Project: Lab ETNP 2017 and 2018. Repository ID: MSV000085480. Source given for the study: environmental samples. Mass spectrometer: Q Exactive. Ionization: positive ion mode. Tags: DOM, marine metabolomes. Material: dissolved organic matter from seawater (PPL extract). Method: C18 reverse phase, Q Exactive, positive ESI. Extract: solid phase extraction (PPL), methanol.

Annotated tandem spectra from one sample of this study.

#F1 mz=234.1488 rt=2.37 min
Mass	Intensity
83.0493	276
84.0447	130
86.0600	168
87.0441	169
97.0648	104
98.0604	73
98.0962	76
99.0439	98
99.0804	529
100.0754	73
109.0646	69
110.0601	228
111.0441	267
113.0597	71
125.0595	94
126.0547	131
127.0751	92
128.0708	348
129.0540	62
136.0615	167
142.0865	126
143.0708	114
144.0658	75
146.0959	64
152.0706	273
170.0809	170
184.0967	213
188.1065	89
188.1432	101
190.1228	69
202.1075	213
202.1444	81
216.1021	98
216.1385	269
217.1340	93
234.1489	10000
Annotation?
The ion is C14H20NO2+.
Fragment ions: m/z 234.1489 C14H20NO2+ (precursor) | m/z 216.1385 C14H18NO+ (H2O lost) | m/z 190.1228 C12H16NO+ (C2H4O lost) | m/z 188.1432 C13H18N+ (CH2O2 lost) | m/z 188.1065 C12H14NO+ (C2H6O lost) | m/z 152.0706 C8H10NO2+ (C6H10 lost) | m/z 146.0959 C10H12N+ (C4H8O2 lost) | m/z 142.0865 C7H12NO2+ (C7H8 lost) | m/z 128.0708 C6H10NO2+ | m/z 127.0751 C7H11O2+ | m/z 126.0547 C6H8NO2+ | m/z 125.0595 C7H9O2+ | m/z 113.0597 C6H9O2+ | m/z 111.0441 C6H7O2+ | m/z 110.0601 C6H8NO+ | m/z 109.0646 C7H9O+ | m/z 100.0754 C5H10NO+ | m/z 99.0804 C6H11O+ | m/z 99.0439 C5H7O2+ | m/z 98.0962 C6H12N+ | m/z 98.0604 C5H8NO+ | m/z 97.0648 C6H9O+ | m/z 87.0441 C4H7O2+ | m/z 86.0600 C4H8NO+ | m/z 84.0447 C4H6NO+ | m/z 83.0493 C5H7O+

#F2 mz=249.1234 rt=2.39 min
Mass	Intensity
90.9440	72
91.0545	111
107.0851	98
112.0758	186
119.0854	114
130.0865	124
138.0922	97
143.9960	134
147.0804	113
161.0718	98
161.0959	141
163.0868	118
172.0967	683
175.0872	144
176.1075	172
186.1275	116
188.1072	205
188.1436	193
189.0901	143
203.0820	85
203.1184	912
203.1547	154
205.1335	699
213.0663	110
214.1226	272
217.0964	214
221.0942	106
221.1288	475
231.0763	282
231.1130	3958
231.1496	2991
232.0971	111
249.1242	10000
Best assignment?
The ion is C13H17N2O3+.
Fragment ions: m/z 249.1242 C13H17N2O3+ (precursor) | m/z 231.1130 C13H15N2O2+ (H2O lost) | m/z 221.1288 C12H17N2O2+ (CO lost) | m/z 217.0964 C12H13N2O2+ (CH4O lost) | m/z 205.1335 C12H17N2O+ (CO2 lost) | m/z 203.1184 C12H15N2O+ (CH2O2 lost) | m/z 188.1072 C12H14NO+ (CH3NO2 lost) | m/z 176.1075 C11H14NO+ (C2H3NO2 lost) | m/z 172.0967 C8H14NO3+ (C5H3N lost) | m/z 112.0758 C6H10NO+

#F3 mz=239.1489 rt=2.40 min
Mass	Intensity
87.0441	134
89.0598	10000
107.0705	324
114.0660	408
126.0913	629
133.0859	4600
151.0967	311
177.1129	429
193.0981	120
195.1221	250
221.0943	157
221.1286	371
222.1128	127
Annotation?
The ion is C10H23O6+. Possibly formed in the source.
Fragment ions: m/z 177.1129 C8H17O4+ (C2H6O2 lost) | m/z 133.0859 C6H13O3+ | m/z 89.0598 C4H9O2+

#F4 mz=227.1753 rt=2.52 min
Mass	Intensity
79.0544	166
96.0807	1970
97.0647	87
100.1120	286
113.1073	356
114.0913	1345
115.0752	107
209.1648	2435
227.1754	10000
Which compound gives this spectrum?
The ion is C12H23N2O2+.
Fragment ions: m/z 227.1754 C12H23N2O2+ (precursor) | m/z 209.1648 C12H21N2O+ (H2O lost) | m/z 115.0752 C6H11O2+ | m/z 114.0913 C6H12NO+ | m/z 113.1073 C6H13N2+ | m/z 100.1120 C6H14N+ | m/z 96.0807 C6H10N+ | m/z 79.0544 C6H7+

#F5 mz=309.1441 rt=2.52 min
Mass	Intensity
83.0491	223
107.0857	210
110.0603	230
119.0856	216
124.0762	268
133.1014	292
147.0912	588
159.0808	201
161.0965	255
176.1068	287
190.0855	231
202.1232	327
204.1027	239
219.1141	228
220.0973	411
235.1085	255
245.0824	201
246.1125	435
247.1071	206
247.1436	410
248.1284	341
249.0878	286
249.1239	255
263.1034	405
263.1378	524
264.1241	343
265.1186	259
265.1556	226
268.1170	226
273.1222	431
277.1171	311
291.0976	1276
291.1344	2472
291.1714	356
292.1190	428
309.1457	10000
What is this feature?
The ion is C15H21N2O5+.
Fragment ions: m/z 309.1457 C15H21N2O5+ (precursor) | m/z 292.1190 C15H18NO5+ (NH3 lost) | m/z 291.1344 C15H19N2O4+ (H2O lost) | m/z 265.1556 C14H21N2O3+ (CO2 lost) | m/z 265.1186 C13H17N2O4+ (C2H4O lost) | m/z 264.1241 C14H18NO4+ (CH3NO lost) | m/z 263.1034 C13H15N2O4+ (C2H6O lost) | m/z 249.1239 C13H17N2O3+ (C2H4O2 lost) | m/z 249.0878 C12H13N2O4+ (C3H8O lost) | m/z 248.1284 C14H18NO3+ (CH3NO2 lost) | m/z 247.1436 C14H19N2O2+ (CH2O3 lost) | m/z 247.1071 C13H15N2O3+ (C2H6O2 lost) | m/z 246.1125 C14H16NO3+ (CH5NO2 lost) | m/z 235.1085 C12H15N2O3+ (C3H6O2 lost) | m/z 220.0973 C12H14NO3+ (C3H7NO2 lost) | m/z 204.1027 C12H14NO2+ | m/z 202.1232 C13H16NO+ | m/z 190.0855 C11H12NO2+ | m/z 176.1068 C11H14NO+ | m/z 161.0965 C11H13O+ | m/z 159.0808 C11H11O+ | m/z 147.0912 C9H11N2+ | m/z 133.1014 C10H13+ | m/z 124.0762 C7H10NO+ | m/z 119.0856 C9H11+ | m/z 110.0603 C6H8NO+ | m/z 107.0857 C8H11+ | m/z 83.0491 C5H7O+

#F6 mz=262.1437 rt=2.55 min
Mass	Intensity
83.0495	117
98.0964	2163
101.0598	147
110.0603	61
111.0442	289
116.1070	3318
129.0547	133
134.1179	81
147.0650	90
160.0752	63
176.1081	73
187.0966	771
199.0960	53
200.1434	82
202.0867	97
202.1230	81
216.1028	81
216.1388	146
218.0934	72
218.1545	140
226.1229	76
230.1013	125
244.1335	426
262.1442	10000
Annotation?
The ion is C15H20NO3+.
Fragment ions: m/z 262.1442 C15H20NO3+ (precursor) | m/z 244.1335 C15H18NO2+ (H2O lost) | m/z 218.1545 C14H20NO+ (CO2 lost) | m/z 216.1388 C14H18NO+ (CH2O2 lost) | m/z 129.0547 C6H9O3+ | m/z 116.1070 C6H14NO+ | m/z 111.0442 C6H7O2+ | m/z 101.0598 C5H9O2+ | m/z 98.0964 C6H12N+

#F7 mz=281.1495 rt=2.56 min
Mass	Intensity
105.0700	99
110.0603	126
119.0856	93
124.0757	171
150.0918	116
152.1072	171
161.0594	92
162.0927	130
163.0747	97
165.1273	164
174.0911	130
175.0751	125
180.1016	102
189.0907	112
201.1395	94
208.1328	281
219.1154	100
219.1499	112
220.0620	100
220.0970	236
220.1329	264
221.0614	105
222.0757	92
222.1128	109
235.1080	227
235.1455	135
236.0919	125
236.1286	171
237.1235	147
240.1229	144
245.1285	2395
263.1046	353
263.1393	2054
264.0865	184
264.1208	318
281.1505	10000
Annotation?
The ion is C14H21N2O4+.
Chance of each structure for C14H20N2O4 [M+H]+: 0.15 NCCCC(NC(Cc1ccccc1)C(=O)O)C(=O)O | 0.09 2,5-bis(propylamino)terephthalic acid, CCCNc1cc(C(=O)O)c(NCCC)cc1C(=O)O | 0.76 other
Fragment ions: m/z 281.1505 C14H21N2O4+ (precursor) | m/z 263.1393 C14H19N2O3+ (H2O lost) | m/z 245.1285 C14H17N2O2+ (2 H2O lost) | m/z 240.1229 C12H18NO4+ (C2H3N lost) | m/z 237.1235 C12H17N2O3+ (C2H4O lost) | m/z 236.1286 C13H18NO3+ (CH3NO lost) | m/z 236.0919 C12H14NO4+ (C2H7N lost) | m/z 235.1080 C12H15N2O3+ (C2H6O lost) | m/z 222.1128 C12H16NO3+ (C2H5NO lost) | m/z 220.1329 C13H18NO2+ (CH3NO2 lost) | m/z 220.0970 C12H14NO3+ (C2H7NO lost) | m/z 219.1499 C13H19N2O+ (CH2O3 lost) | m/z 208.1328 C12H18NO2+ (C2H3NO2 lost) | m/z 189.0907 C12H13O2+ (C2H8N2O2 lost) | m/z 180.1016 C10H14NO2+ | m/z 175.0751 C11H11O2+ | m/z 174.0911 C11H12NO+ | m/z 165.1273 C11H17O+ | m/z 163.0747 C10H11O2+ | m/z 152.1072 C9H14NO+ | m/z 150.0918 C9H12NO+ | m/z 124.0757 C7H10NO+ | m/z 110.0603 C6H8NO+ | m/z 105.0700 C8H9+

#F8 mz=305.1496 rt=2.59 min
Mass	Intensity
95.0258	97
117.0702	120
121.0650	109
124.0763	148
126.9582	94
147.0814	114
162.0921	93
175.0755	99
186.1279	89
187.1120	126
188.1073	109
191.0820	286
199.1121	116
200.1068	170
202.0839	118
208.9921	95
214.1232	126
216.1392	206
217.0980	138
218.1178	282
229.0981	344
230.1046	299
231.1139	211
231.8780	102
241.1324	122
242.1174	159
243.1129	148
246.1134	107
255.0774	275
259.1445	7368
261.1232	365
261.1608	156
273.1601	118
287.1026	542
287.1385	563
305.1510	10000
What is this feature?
The ion is C16H21N2O4+.
Chance of each structure for C16H20N2O4 [M+H]+: 0.06 O=C1CC2OCC=C3CN4CCC5(C(=O)O)C(N1)C2C3CC45 | 0.05 CCC1=C(C=C2NC(=O)C(CCC(=O)O)=C2C)NC(=O)C1C | 0.04 CCC1C(=O)NC(C=C2NC(=O)C(CCC(=O)O)=C2C)=C1C | 0.85 other
Fragment ions: m/z 305.1510 C16H21N2O4+ (precursor) | m/z 287.1385 C16H19N2O3+ (H2O lost) | m/z 261.1232 C14H17N2O3+ (C2H4O lost) | m/z 259.1445 C15H19N2O2+ (CH2O2 lost) | m/z 229.0981 C13H13N2O2+ (C3H8O2 lost)

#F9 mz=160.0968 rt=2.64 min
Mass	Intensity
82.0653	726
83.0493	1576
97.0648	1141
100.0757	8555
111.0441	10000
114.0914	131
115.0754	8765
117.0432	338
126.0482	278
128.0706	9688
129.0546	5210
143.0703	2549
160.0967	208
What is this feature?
C7H14NO3+; most likely C7H13NO3 as [M+H]+. No structure assigned. Class: Fatty Acyls.
Fragment ions: m/z 160.0967 C7H14NO3+ (precursor) | m/z 143.0703 C7H11O3+ (NH3 lost) | m/z 129.0546 C6H9O3+ (CH5N lost) | m/z 128.0706 C6H10NO2+ (CH4O lost) | m/z 115.0754 C6H11O2+ (CH3NO lost) | m/z 111.0441 C6H7O2+ (CH7NO lost) | m/z 100.0757 C5H10NO+ (C2H4O2 lost) | m/z 97.0648 C6H9O+ (CH5NO2 lost) | m/z 83.0493 C5H7O+ (C2H7NO2 lost) | m/z 82.0653 C5H8N+ (C2H6O3 lost)

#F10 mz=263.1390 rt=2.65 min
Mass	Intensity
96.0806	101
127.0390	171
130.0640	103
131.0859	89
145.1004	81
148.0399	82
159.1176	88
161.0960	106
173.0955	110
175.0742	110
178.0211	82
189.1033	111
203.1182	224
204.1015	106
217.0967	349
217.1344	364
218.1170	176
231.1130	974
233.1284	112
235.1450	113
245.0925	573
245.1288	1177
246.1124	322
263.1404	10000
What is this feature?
The ion is C14H19N2O3+.
Fragment ions: m/z 263.1404 C14H19N2O3+ (precursor) | m/z 246.1124 C14H16NO3+ (NH3 lost) | m/z 245.1288 C14H17N2O2+ (H2O lost) | m/z 235.1450 C13H19N2O2+ (CO lost) | m/z 233.1284 C13H17N2O2+ (CH2O lost) | m/z 231.1130 C13H15N2O2+ (CH4O lost) | m/z 218.1170 C13H16NO2+ (CH3NO lost) | m/z 217.1344 C13H17N2O+ (CH2O2 lost) | m/z 217.0967 C12H13N2O2+ (C2H6O lost) | m/z 204.1015 C12H14NO2+ (C2H5NO lost) | m/z 203.1182 C12H15N2O+ (C2H4O2 lost) | m/z 189.1033 C11H13N2O+ (C3H6O2 lost) | m/z 173.0955 C12H13O+ (C2H6N2O2 lost) | m/z 161.0960 C11H13O+ | m/z 159.1176 C12H15+ | m/z 148.0399 C8H6NO2+ | m/z 145.1004 C11H13+ | m/z 131.0859 C10H11+ | m/z 127.0390 C6H7O3+ | m/z 96.0806 C6H10N+

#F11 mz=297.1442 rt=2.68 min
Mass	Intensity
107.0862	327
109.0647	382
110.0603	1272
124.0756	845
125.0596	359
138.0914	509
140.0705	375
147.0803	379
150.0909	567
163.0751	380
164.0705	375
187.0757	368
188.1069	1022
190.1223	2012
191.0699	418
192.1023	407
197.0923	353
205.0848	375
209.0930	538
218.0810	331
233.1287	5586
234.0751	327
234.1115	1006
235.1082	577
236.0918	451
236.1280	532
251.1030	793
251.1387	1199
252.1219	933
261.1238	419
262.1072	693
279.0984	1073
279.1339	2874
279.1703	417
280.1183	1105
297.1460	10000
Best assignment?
The ion is C14H21N2O5+.
Fragment ions: m/z 297.1460 C14H21N2O5+ (precursor) | m/z 280.1183 C14H18NO5+ (NH3 lost) | m/z 279.1339 C14H19N2O4+ (H2O lost) | m/z 262.1072 C14H16NO4+ (H2O + NH3 lost) | m/z 261.1238 C14H17N2O3+ (2 H2O lost) | m/z 251.1387 C13H19N2O3+ (CH2O2 lost) | m/z 251.1030 C12H15N2O4+ (C2H6O lost) | m/z 236.1280 C13H18NO3+ (CH3NO2 lost) | m/z 236.0918 C12H14NO4+ (C2H7NO lost) | m/z 235.1082 C12H15N2O3+ (C2H6O2 lost) | m/z 233.1287 C13H17N2O2+ (CH2O2 + H2O lost) | m/z 218.0810 C12H12NO3+ (C2H9NO2 lost) | m/z 209.0930 C10H13N2O3+ (C4H8O2 lost) | m/z 197.0923 C9H13N2O3+ | m/z 192.1023 C11H14NO2+ | m/z 191.0699 C11H11O3+ | m/z 190.1223 C12H16NO+ | m/z 188.1069 C12H14NO+ | m/z 187.0757 C12H11O2+ | m/z 164.0705 C9H10NO2+ | m/z 163.0751 C10H11O2+ | m/z 150.0909 C9H12NO+ | m/z 147.0803 C10H11O+ | m/z 140.0705 C7H10NO2+ | m/z 138.0914 C8H12NO+ | m/z 125.0596 C7H9O2+ | m/z 124.0756 C7H10NO+ | m/z 110.0603 C6H8NO+ | m/z 109.0647 C7H9O+ | m/z 107.0862 C8H11+

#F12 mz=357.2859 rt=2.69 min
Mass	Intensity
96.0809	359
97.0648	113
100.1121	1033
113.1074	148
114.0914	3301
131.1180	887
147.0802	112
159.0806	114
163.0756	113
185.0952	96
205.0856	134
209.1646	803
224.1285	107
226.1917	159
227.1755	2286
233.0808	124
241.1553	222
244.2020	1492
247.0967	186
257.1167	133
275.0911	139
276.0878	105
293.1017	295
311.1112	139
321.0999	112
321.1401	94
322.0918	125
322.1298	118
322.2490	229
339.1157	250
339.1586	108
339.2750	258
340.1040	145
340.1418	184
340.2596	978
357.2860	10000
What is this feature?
C18H37N4O3+; most likely C18H36N4O3 as [M+H]+. No structure assigned.
Fragment ions: m/z 357.2860 C18H37N4O3+ (precursor) | m/z 340.2596 C18H34N3O3+ (NH3 lost) | m/z 339.2750 C18H35N4O2+ (H2O lost) | m/z 322.2490 C18H32N3O2+ (H2O + NH3 lost) | m/z 244.2020 C12H26N3O2+ | m/z 241.1553 C12H21N2O3+ | m/z 227.1755 C12H23N2O2+ | m/z 226.1917 C12H24N3O+ | m/z 209.1646 C12H21N2O+ | m/z 131.1180 C6H15N2O+ | m/z 114.0914 C6H12NO+ | m/z 113.1074 C6H13N2+ | m/z 100.1121 C6H14N+ | m/z 96.0809 C6H10N+

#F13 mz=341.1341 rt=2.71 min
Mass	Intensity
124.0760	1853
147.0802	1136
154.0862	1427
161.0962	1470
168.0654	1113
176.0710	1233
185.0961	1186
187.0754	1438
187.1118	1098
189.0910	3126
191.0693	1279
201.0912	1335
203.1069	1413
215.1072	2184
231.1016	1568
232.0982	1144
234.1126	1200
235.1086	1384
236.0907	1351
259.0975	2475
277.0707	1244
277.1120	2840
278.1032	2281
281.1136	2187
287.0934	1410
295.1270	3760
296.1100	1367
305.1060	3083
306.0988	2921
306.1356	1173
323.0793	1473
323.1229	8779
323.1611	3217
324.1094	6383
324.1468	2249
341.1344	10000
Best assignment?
The ion is C15H21N2O7+.
Fragment ions: m/z 341.1344 C15H21N2O7+ (precursor) | m/z 323.1229 C15H19N2O6+ (H2O lost) | m/z 281.1136 C13H17N2O5+ (C2H4O2 lost) | m/z 278.1032 C14H16NO5+ (CH5NO2 lost) | m/z 277.0707 C14H13O6+ (CH8N2O lost) | m/z 235.1086 C12H15N2O3+ | m/z 234.1126 C13H16NO3+ | m/z 231.1016 C14H15O3+ | m/z 215.1072 C14H15O2+ | m/z 203.1069 C13H15O2+ | m/z 201.0912 C13H13O2+ | m/z 189.0910 C12H13O2+ | m/z 187.1118 C13H15O+ | m/z 187.0754 C12H11O2+ | m/z 185.0961 C13H13O+ | m/z 176.0710 C10H10NO2+ | m/z 168.0654 C8H10NO3+ | m/z 161.0962 C11H13O+ | m/z 154.0862 C8H12NO2+ | m/z 147.0802 C10H11O+ | m/z 124.0760 C7H10NO+

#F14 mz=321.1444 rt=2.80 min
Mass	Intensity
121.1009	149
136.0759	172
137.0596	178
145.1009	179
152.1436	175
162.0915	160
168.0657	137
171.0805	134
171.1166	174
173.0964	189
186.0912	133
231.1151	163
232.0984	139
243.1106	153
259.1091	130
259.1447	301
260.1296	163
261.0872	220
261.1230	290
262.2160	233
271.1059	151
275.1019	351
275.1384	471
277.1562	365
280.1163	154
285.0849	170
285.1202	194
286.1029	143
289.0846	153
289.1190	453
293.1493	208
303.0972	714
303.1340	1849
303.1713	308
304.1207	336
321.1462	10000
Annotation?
The ion is C16H21N2O5+.
Fragment ions: m/z 321.1462 C16H21N2O5+ (precursor) | m/z 303.1340 C16H19N2O4+ (H2O lost) | m/z 293.1493 C15H21N2O4+ (CO lost) | m/z 289.1190 C15H17N2O4+ (CH4O lost) | m/z 275.1384 C15H19N2O3+ (CH2O2 lost) | m/z 275.1019 C14H15N2O4+ (C2H6O lost) | m/z 261.1230 C14H17N2O3+ (C2H4O2 lost) | m/z 261.0872 C13H13N2O4+ (C3H8O lost) | m/z 259.1447 C15H19N2O2+ (CH2O3 lost) | m/z 186.0912 C12H12NO+ | m/z 173.0964 C12H13O+ | m/z 171.1166 C13H15+ | m/z 171.0805 C12H11O+ | m/z 168.0657 C8H10NO3+ | m/z 162.0915 C10H12NO+ | m/z 152.1436 C10H18N+ | m/z 145.1009 C11H13+ | m/z 137.0596 C8H9O2+ | m/z 136.0759 C8H10NO+ | m/z 121.1009 C9H13+

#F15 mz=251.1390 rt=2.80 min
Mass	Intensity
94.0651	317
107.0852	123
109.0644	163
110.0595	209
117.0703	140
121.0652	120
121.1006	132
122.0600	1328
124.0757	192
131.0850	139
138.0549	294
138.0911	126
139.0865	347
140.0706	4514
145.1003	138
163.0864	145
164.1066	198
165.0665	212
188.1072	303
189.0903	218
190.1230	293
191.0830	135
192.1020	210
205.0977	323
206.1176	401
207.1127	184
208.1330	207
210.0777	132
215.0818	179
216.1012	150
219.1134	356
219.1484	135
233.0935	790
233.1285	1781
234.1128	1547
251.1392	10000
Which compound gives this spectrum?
The ion is C13H19N2O3+.
Fragment ions: m/z 251.1392 C13H19N2O3+ (precursor) | m/z 234.1128 C13H16NO3+ (NH3 lost) | m/z 233.1285 C13H17N2O2+ (H2O lost) | m/z 219.1134 C12H15N2O2+ (CH4O lost) | m/z 208.1330 C12H18NO2+ (HNCO lost) | m/z 207.1127 C11H15N2O2+ (C2H4O lost) | m/z 206.1176 C12H16NO2+ (CH3NO lost) | m/z 205.0977 C11H13N2O2+ (C2H6O lost) | m/z 192.1020 C11H14NO2+ (C2H5NO lost) | m/z 190.1230 C12H16NO+ (CH3NO2 lost) | m/z 189.0903 C12H13O2+ (CH6N2O lost) | m/z 188.1072 C12H14NO+ (CH5NO2 lost) | m/z 165.0665 C8H9N2O2+ (C5H10O lost) | m/z 164.1066 C10H14NO+ (C3H5NO2 lost) | m/z 140.0706 C7H10NO2+ | m/z 139.0865 C7H11N2O+ | m/z 138.0549 C7H8NO2+ | m/z 124.0757 C7H10NO+ | m/z 122.0600 C7H8NO+ | m/z 110.0595 C6H8NO+ | m/z 94.0651 C6H8N+

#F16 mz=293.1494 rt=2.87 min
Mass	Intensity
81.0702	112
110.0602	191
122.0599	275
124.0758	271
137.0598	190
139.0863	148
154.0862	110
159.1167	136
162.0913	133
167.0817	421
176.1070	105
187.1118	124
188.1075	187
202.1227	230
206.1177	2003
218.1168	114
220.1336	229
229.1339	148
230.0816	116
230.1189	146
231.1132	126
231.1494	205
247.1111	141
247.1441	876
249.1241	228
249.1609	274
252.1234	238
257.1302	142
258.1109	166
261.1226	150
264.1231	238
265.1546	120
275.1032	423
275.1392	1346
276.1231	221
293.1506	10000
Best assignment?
The ion is C15H21N2O4+. Possibly formed in the source.
Fragment ions: m/z 293.1506 C15H21N2O4+ (precursor) | m/z 276.1231 C15H18NO4+ (NH3 lost) | m/z 275.1392 C15H19N2O3+ (H2O lost) | m/z 265.1546 C14H21N2O3+ (CO lost) | m/z 264.1231 C14H18NO4+ (CH3N lost) | m/z 261.1226 C14H17N2O3+ (CH4O lost) | m/z 252.1234 C13H18NO4+ (C2H3N lost) | m/z 249.1241 C13H17N2O3+ (C2H4O lost) | m/z 247.1441 C14H19N2O2+ (CH2O2 lost) | m/z 231.1494 C14H19N2O+ (CH2O3 lost) | m/z 231.1132 C13H15N2O2+ (C2H6O2 lost) | m/z 230.0816 C13H12NO3+ (C2H9NO lost) | m/z 229.1339 C14H17N2O+ (CH2O2 + H2O lost) | m/z 220.1336 C13H18NO2+ (C2H3NO2 lost) | m/z 218.1168 C13H16NO2+ (C2H5NO2 lost) | m/z 206.1177 C12H16NO2+ (C3H5NO2 lost) | m/z 202.1227 C13H16NO+ (C2H5NO3 lost) | m/z 188.1075 C12H14NO+ | m/z 187.1118 C13H15O+ | m/z 176.1070 C11H14NO+ | m/z 167.0817 C8H11N2O2+ | m/z 162.0913 C10H12NO+ | m/z 159.1167 C12H15+ | m/z 154.0862 C8H12NO2+ | m/z 139.0863 C7H11N2O+ | m/z 137.0598 C8H9O2+ | m/z 124.0758 C7H10NO+ | m/z 122.0599 C7H8NO+ | m/z 110.0602 C6H8NO+ | m/z 81.0702 C6H9+

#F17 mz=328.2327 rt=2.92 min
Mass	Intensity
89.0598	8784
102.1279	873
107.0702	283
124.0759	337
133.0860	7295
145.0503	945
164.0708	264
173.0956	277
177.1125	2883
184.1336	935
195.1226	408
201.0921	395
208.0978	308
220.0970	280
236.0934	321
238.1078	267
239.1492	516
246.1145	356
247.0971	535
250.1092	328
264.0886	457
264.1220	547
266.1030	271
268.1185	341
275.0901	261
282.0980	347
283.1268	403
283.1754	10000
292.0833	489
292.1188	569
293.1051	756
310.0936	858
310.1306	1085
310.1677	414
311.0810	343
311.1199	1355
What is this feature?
C14H34NO7+; most likely C14H30O7 as [M+NH4]+. No structure assigned.
Fragment ions: m/z 283.1754 C12H27O7+ (C2H7N lost) | m/z 239.1492 C10H23O6+ (C4H11NO lost) | m/z 195.1226 C8H19O5+ | m/z 177.1125 C8H17O4+ | m/z 145.0503 C6H9O4+ | m/z 133.0860 C6H13O3+ | m/z 89.0598 C4H9O2+

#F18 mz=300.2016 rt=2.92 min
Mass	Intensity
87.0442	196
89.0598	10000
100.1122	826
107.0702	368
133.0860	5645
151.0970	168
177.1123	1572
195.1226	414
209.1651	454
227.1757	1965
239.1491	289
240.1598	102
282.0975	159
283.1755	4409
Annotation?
Hexaethylene glycol, OCCOCCOCCOCCOCCOCCO; C12H26O7, [M+NH4]+. No standard was run.
Chance of each structure for C12H26O7 [M+NH4]+: 0.94 Hexaethylene glycol, OCCOCCOCCOCCOCCOCCO | 0.06 other
Fragment ions: m/z 283.1755 C12H27O7+ (NH3 lost) | m/z 195.1226 C8H19O5+ (*OCCOCCOCCOCCO) | m/z 133.0860 C6H13O3+ (*CCOCCOCCO) | m/z 89.0598 C4H9O2+ (*CCOCCO)
